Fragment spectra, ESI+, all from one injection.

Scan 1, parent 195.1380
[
137.0962:100 <C9H13O+ loss of C3H6O>
121.1012:79 <C9H13+ loss of C3H6O2>
195.1374:42 <C12H19O2+ (precursor)>
177.1274:38 <C12H17O+ loss of H2O>
107.0856:26 <C8H11+ loss of C4H8O2>
149.1326:26 <C11H17+ loss of CH2O2>
135.1169:25 <C10H15+ loss of C2H4O2>
93.0699:24 <C7H9+>
135.0806:23 <C9H11O+ loss of C3H8O>
119.0856:19 <C9H11+ loss of C3H8O2>
111.0805:14 <C7H11O+ loss of C5H8O>
109.1013:14 <C8H13+ loss of C4H6O2>
159.1169:13 <C12H15+ loss of 2 H2O>
121.0649:10 <C8H9O+ loss of C4H10O>
85.0649:10 <C5H9O+>
149.0964:9 <C10H13O+ loss of C2H6O>
95.0856:9 <C7H11+>
138.0662:8
81.0701:7 <C6H9+>
153.0911:7 <C9H13O2+ loss of C3H6>
177.0915:7
79.0545:7 <C6H7+>
]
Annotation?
The ion is C12H19O2+. Retention 413 s.

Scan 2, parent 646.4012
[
99.0441:100 <C5H7O2+>
89.0598:83 <C4H9O2+>
133.0860:60 <C6H13O3+>
215.1281:30 <C11H19O4+>
99.0805:18 <C6H11O+>
87.0442:16 <C4H7O2+>
177.1122:13 <C8H17O4+>
81.0701:10 <C6H9+>
143.1069:7 <C8H15O2+>
303.1806:6 <C15H27O6+>
259.1542:6 <C13H23O5+>
391.2324:5
131.0704:5 <C6H11O3+>
347.2069:4 <C17H31O7+>
]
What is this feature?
C29H60NO14+; most likely C29H56O14 as [M+NH4]+. No structure assigned. Class: Carboxylic acids and derivatives. Retention 414 s.
Chance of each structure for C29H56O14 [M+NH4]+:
- C#CCOCCOCCOCCOCCOCCOCCOCCOCCOCCOCCOCCOCCOCCO, p=21%
- something else, p=79%

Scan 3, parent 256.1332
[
105.0335:100 <C7H5O+ benzoyl>
117.0699:61 <C9H9+>
91.0542:28 <C7H7+ benzyl/tropylium>
134.0964:25 <C9H12N+>
256.1349:21 <C16H18NO2+ (precursor)>
238.1228:17 <C16H16NO+ loss of H2O>
224.1001:9
239.1066:5 <C16H15O2+ loss of NH3>
122.0601:5 <C7H8NO+ from *NC(=O)c1ccccc1>
95.0491:4 <C6H7O+>
]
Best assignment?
[M+H]+, C16H17NO2, O=C(NC(CO)Cc1ccccc1)c1ccccc1, N-Benzoyl-L-phenylalaninol [level 2]. Belongs to Benzene and substituted derivatives. Retention 415 s.

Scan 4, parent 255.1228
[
223.0967:100 <C12H15O4+ loss of CH4O>
115.0390:33 <C5H7O3+>
177.0911:26 <C11H13O2+ loss of C2H6O3>
195.1016:25 <C11H15O3+ loss of C2H4O2>
135.0804:17 <C9H11O+>
205.0860:15 <C12H13O3+ loss of CH6O2>
149.0962:14 <C10H13O+>
123.0805:10 <C8H11O+>
163.0755:9 <C10H11O2+ loss of C3H8O3>
167.0340:9 <C8H7O4+ loss of C5H12O>
255.1208:9 <C13H19O5+ (precursor)>
107.0855:8 <C8H11+>
153.0911:7 <C9H13O2+>
121.1012:7 <C9H13+>
87.0441:6 <C4H7O2+>
159.0807:6 <C11H11O+ loss of C2H8O4>
167.0704:5 <C9H11O3+ loss of C4H8O2>
85.0285:5 <C4H5O2+>
241.1071:5 <C12H17O5+ loss of CH2>
121.0649:5 <C8H9O+>
237.1486:5
95.0855:5 <C7H11+>
]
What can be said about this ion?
The ion is C13H19O5+. Retention 415 s.

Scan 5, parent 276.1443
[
155.0703:100 <C8H11O3+>
259.1178:59 <C12H19O6+ loss of NH3>
87.0442:32 <C4H7O2+>
173.0810:21 <C8H13O4+>
276.1443:18 <C12H22NO6+ (precursor)>
241.1071:11 <C12H17O5+ loss of H2O + NH3>
]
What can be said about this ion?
The ion is C12H22NO6+. Retention 417 s.

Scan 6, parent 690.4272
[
89.0598:100 <C4H9O2+>
99.0441:96 <C5H7O2+>
133.0860:63 <C6H13O3+>
215.1279:19 <C11H19O4+>
99.0805:18 <C6H11O+>
87.0442:17 <C4H7O2+>
177.1122:14 <C8H17O4+>
81.0701:9 <C6H9+>
143.1068:7 <C8H15O2+>
131.0703:5 <C6H11O3+>
303.1805:4 <C15H27O6+>
]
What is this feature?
C31H64NO15+; most likely C31H60O15 as [M+NH4]+. No structure assigned. Class: Organooxygen compounds. Retention 418 s.
Chance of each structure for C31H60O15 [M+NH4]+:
- C#CCOCCOCCOCCOCCOCCOCCOCCOCCOCCOCCOCCOCCOCCOCCO, p=19%
- C=CC(=O)OCCOCCOCCOCCOCCOCCOCCOCCOCCOCCOCCOCCOCCOCC, p=6%
- something else, p=75%

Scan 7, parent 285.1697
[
125.0962:100 <C8H13O+>
107.0856:54 <C8H11+>
111.0441:49 <C6H7O2+>
115.0754:36 <C6H11O2+>
143.0703:23 <C7H11O3+>
81.0701:22 <C6H9+>
129.0547:21 <C6H9O3+>
161.0811:19 <C7H13O4+>
83.0493:16 <C5H7O+>
97.0649:11 <C6H9O+>
79.0544:6 <C6H7+>
193.0858:6
119.0856:5 <C9H11+>
175.0756:5
95.0855:5 <C7H11+>
105.0699:5 <C8H9+>
207.1014:4 <C12H15O3+ loss of C3H10O2>
133.1013:4 <C10H13+>
109.0648:4 <C7H9O+>
]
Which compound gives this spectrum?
The ion is C15H25O5+. Retention 421 s.

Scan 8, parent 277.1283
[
157.0496:100 <C7H9O4+>
133.0495:16 <C5H9O4+>
129.0182:11 <C5H5O4+>
156.0738:10
260.1211:9
105.0183:8 <C3H5O4+>
155.0704:6
]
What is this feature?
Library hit: Triethyl citrate; C12H20O7; [M+H]+; CCOC(=O)CC(O)(CC(=O)OCC)C(=O)OCC. Retention 421 s.

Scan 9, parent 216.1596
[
170.1176:100 <C9H16NO2+ loss of C2H6O>
86.0965:95 <C5H12N+>
128.1069:63 <C7H14NO+ from *CN(CCCC)C(C)=O>
139.0753:18 <C8H11O2+ loss of C3H11NO>
174.1488:12 <C9H20NO2+ loss of C2H2O>
79.0544:10 <C6H7+>
]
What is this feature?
Ethyl 3-(N-butylacetamido)propionate, CCCCN(CCC(=O)OCC)C(C)=O; C11H21NO3, [M+H]+. No standard was run. Class: Carboxylic acids and derivatives. Retention 422 s.
Chance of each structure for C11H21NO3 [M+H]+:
- Ethyl 3-(N-butylacetamido)propionate, CCCCN(CCC(=O)OCC)C(C)=O, p=95%
- something else, p=5%

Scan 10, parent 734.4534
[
99.0441:100 <C5H7O2+>
89.0598:94 <C4H9O2+>
133.0860:61 <C6H13O3+>
87.0442:19 <C4H7O2+>
215.1279:19 <C11H19O4+>
99.0805:16 <C6H11O+>
177.1121:11 <C8H17O4+>
81.0701:10 <C6H9+>
143.1068:6 <C8H15O2+>
259.1537:5 <C13H23O5+>
131.0703:5 <C6H11O3+>
]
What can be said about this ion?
C33H68NO16+; most likely C33H64O16 as [M+NH4]+. No structure assigned. Retention 422 s.

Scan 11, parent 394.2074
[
187.0966:100 <C9H15O4+>
155.0705:68 <C8H11O3+>
83.0493:59 <C5H7O+>
217.1067:57 <C10H17O5+>
87.0442:50 <C4H7O2+>
173.0813:44 <C8H13O4+>
377.1602:39
101.0598:35 <C5H9O2+>
359.1506:32
359.1854:29
377.1988:29
331.1550:24
111.0441:22 <C6H7O2+>
313.1812:19
341.1764:19
169.0866:17 <C9H13O3+>
135.0807:17 <C9H11O+>
191.0921:16 <C8H15O5+>
313.1445:15
95.0856:12 <C7H11+>
331.1917:12
317.1414:12
]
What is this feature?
C17H32NO9+; most likely C17H28O9 as [M+NH4]+. No structure assigned. Class: Carboxylic acids and derivatives. Retention 425 s.

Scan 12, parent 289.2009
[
221.1537:100 <C14H21O2+ loss of CH8O3>
193.1587:51 <C13H21O+ loss of C2H8O4>
177.1274:25 <C12H17O+>
81.0701:24 <C6H9+>
141.0910:14 <C8H13O2+>
239.1642:14 <C14H23O3+ loss of CH6O2>
111.0441:14 <C6H7O2+>
95.0855:13 <C7H11+>
85.1013:10 <C6H13+>
99.0805:10 <C6H11O+>
253.1800:10 <C15H25O3+ loss of 2 H2O>
129.0546:9 <C6H9O3+>
123.0804:9 <C8H11O+>
113.0961:9 <C7H13O+>
175.1482:9 <C13H19+>
119.0856:8 <C9H11+>
97.0648:7 <C6H9O+>
109.0648:7 <C7H9O+>
137.0961:6 <C9H13O+>
161.1326:6 <C12H17+>
93.0699:6 <C7H9+>
79.0544:6 <C6H7+>
]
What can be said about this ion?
C15H29O5+; most likely C15H28O5 as [M+H]+. No structure assigned. Retention 426 s.

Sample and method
Source given for the study: environmental samples
Instrument: Q Exactive
Study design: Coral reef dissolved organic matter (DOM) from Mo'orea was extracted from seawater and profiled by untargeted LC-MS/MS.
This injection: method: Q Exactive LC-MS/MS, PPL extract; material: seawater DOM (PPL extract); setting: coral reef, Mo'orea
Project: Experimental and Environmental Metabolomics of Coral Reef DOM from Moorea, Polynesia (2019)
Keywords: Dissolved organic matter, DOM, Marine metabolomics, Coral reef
